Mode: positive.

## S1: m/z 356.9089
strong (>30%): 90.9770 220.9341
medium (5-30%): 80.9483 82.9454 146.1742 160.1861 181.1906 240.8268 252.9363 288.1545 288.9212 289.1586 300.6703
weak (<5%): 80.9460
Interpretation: No annotation. tR 3.8 min.

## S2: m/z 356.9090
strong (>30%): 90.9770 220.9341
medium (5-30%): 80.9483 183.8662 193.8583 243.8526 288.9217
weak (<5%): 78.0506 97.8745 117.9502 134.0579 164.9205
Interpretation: Not annotated. tR 3.6 min.

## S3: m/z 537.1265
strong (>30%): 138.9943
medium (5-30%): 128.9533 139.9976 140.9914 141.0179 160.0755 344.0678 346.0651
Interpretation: No confident match or formula. tR 3.7 min.

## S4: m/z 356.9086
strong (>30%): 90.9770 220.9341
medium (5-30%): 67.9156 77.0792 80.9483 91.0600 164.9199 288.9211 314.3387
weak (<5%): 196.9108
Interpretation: Unassigned. tR 3.4 min.

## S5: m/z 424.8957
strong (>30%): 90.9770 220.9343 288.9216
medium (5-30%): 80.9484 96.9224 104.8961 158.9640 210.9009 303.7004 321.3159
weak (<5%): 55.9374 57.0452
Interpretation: No annotation. tR 4.2 min.

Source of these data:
Organism: Homo sapiens
Acquired on: Q Exactive
This injection: material: blood plasma
Dataset: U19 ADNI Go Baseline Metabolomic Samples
Keywords: plasma
Repository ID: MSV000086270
